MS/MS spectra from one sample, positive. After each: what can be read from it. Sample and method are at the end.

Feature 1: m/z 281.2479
abundant [above 20% of base peak]	79.0545 [C6H7+] 81.0692 [C6H9+] 83.0857 [C6H11+ loss of C12H22O2] 95.0482 [C6H7O+ loss of C12H26O] 95.0846 [C7H11+ loss of C11H22O2] 97.0997 109.1004 [C8H13+ loss of C10H20O2] 135.1158 [C10H15+ loss of C8H18O2] 137.1331 [C10H17+ loss of C8H16O2] 141.1272 [C9H17O+ loss of C9H16O] 155.0990 155.1432 [C10H19O+ loss of C8H14O] 179.1417 [C12H19O+ loss of C6H14O] 221.2293 245.2257 [C18H29+ loss of 2 H2O] 279.2314
less abundant [5-20%]	82.0736 100.0862 113.0869 145.0997 161.1163 200.0980
Interpretation: Ion formula C18H33O2+; adduct and structure open. Estimated probability 0.99. Observed at 4.9 min.

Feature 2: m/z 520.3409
abundant [above 20% of base peak]	86.0958 [C5H12N+] 104.1070 [C5H14NO+] 125.0007 184.0737 [C5H15NO4P+] 520.3416 [C26H51NO7P+ precursor]
less abundant [5-20%]	81.0707 105.1119 147.1120 150.1293 163.0781 209.0804 [C11H13O4+] 216.9926 333.1990 337.2734 [C21H37O3+ loss of C5H14NO4P]
low abundance [below 5%]	149.0594 [C9H9O2+] 185.0764 221.1220 245.8889 251.1588 502.3372 517.3065
Interpretation: Lipid: LPC 18:2 (C26H50NO7P, [M+H]+). The chain is known only by its carbons and double bonds. Observed at 5.0 min.

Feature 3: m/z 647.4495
abundant [above 20% of base peak]	335.2208 [C20H31O4+]
less abundant [5-20%]	336.2246 337.1050
low abundance [below 5%]	337.2314
Interpretation: Ion formula C36H64NaO8+; adduct and structure open. Estimated probability 0.98. Observed at 4.6 min.

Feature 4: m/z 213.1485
abundant [above 20% of base peak]	79.0537 [C6H7+ loss of C6H14O3] 81.0693 [C6H9+ loss of C6H12O3] 93.0697 [C7H9+ loss of C5H12O3] 94.0744 95.0854 [C7H11+ loss of C5H10O3] 109.1020 133.1012 [C10H13+ loss of C2H8O3] 135.1153 149.1326 [C11H17+ loss of CH2O2 + H2O] 159.1158 [C12H15+ loss of 3 H2O] 209.1101
less abundant [5-20%]	77.0368 83.0854 [C6H11+ loss of C6H10O3] 97.0652 [C6H9O+ loss of C6H12O2] 107.0839 111.0806 [C7H11O+ loss of C5H10O2] 123.1172 [C9H15+ loss of C3H6O3] 126.0853 150.1348 155.0692 [C8H11O3+ loss of C4H10] 195.0959 195.1374 [C12H19O2+ loss of H2O]
Interpretation: Ion formula C12H21O3+; adduct and structure open. Estimated probability 1.00. Observed at 4.6 min.

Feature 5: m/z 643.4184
abundant [above 20% of base peak]	333.2044 [C20H29O4+] 337.1056
less abundant [5-20%]	334.2081
low abundance [below 5%]	149.0609 293.2139
Interpretation: Ion formula C36H60NaO8+; adduct and structure open. Estimated probability 0.98. Observed at 5.0 min.

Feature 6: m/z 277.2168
abundant [above 20% of base peak]	77.0385 [C6H5+] 79.0545 [C6H7+ loss of C12H22O2] 81.0700 [C6H9+ loss of C12H20O2] 83.0855 [C6H11+ loss of C12H18O2] 91.0536 [C7H7+ loss of C11H22O2] 93.0694 [C7H9+ loss of C11H20O2] 95.0856 [C7H11+ loss of C11H18O2] 105.0731 107.0881 109.0981 119.0854 [C9H11+ loss of C9H18O2] 121.1023 277.2165 [C18H29O2+ precursor]
less abundant [5-20%]	87.0838 94.0645 133.1066 135.1163 [C10H15+ loss of C8H14O2] 147.1157 [C11H15+ loss of C7H14O2] 152.0598 155.0578 241.1980 261.2170
Interpretation: Ion formula C18H29O2+; adduct and structure open. Estimated probability 0.99. Observed at 5.0 min.

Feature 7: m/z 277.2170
abundant [above 20% of base peak]	79.0541 [C6H7+ loss of C12H22O2] 81.0696 [C6H9+ loss of C12H20O2] 91.0548 [C7H7+ loss of C11H22O2] 93.0695 [C7H9+ loss of C11H20O2] 95.0870 107.0861 [C8H11+ loss of C10H18O2] 121.1004 [C9H13+ loss of C9H16O2] 135.1149 277.2145 [C18H29O2+ precursor]
less abundant [5-20%]	105.0713 109.1028 123.0783 133.0994 136.1251 147.0448 147.1056 161.1397 165.0608 209.1596 221.1138 243.2212 259.2061
Interpretation: Ion formula C18H29O2+; adduct and structure open. Estimated probability 0.98. Observed at 4.9 min.

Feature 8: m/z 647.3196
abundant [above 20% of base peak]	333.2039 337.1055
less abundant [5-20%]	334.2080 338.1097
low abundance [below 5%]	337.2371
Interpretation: Unknown. Observed at 5.0 min.

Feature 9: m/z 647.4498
abundant [above 20% of base peak]	335.2201 [C20H31O4+] 337.1056
less abundant [5-20%]	336.2227
Interpretation: Ion formula C36H64NaO8+; adduct and structure open. Estimated probability 0.98. Observed at 4.6 min.

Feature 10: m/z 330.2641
abundant [above 20% of base peak]	93.0693 [C7H9+] 105.0317 149.0596 [C9H9O2+ loss of C9H27NO2] 149.1309 173.1190 [C12H15N+•] 195.1391 277.2166 295.2270 [C18H31O3+ loss of H2O + NH3]
less abundant [5-20%]	77.0385 [C6H5+] 81.0674 83.0856 [C6H11+] 91.0536 [C7H7+] 98.9829 107.0845 [C8H11+] 119.0864 121.1049 123.1164 [C9H15+] 147.1197 151.1477 [C11H19+ loss of C7H17NO4] 245.1037 287.1211 294.1907
Interpretation: Ion formula C18H36NO4+; adduct and structure open. Estimated probability 0.93. Observed at 4.7 min.

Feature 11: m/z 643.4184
abundant [above 20% of base peak]	333.2050 [C20H29O4+] 337.1045
less abundant [5-20%]	149.0604 330.1997 334.2086 335.2104 338.1102
Interpretation: Ion formula C36H60NaO8+; adduct and structure open. Estimated probability 0.98. Observed at 5.0 min.

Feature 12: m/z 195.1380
abundant [above 20% of base peak]	79.0535 [C6H7+ loss of C6H12O2] 81.0696 [C6H9+ loss of C6H10O2] 93.0690 [C7H9+ loss of C5H10O2] 95.0843 [C7H11+ loss of C5H8O2] 121.0633 133.1016 [C10H13+ loss of C2H6O2] 135.0448 149.1327 [C11H17+ loss of CH2O2] 159.1159 [C12H15+ loss of 2 H2O] 177.1281 195.1362 [C12H19O2+ precursor]
less abundant [5-20%]	77.0386 [C6H5+ loss of C6H14O2] 85.0692 91.0514 99.0441 [C5H7O2+ loss of C7H12] 123.1162 [C9H15+ loss of C3H4O2] 135.0800 [C9H11O+ loss of C3H8O] 135.1170 [C10H15+ loss of C2H4O2] 136.0453 148.1295 157.0685 170.0896
Interpretation: Ion formula C12H19O2+; adduct and structure open. Estimated probability 1.00. Observed at 4.6 min.

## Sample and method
Sample origin: Homo sapiens
MS platform: maXis
Study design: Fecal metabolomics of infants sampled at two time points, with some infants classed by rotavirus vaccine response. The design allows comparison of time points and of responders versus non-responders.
Extract: ethanol extraction
Recent antibiotic use: <6 months
Material: stool
Project: CMI - UVA Fecal Metabolomics 10.11.2018
MassIVE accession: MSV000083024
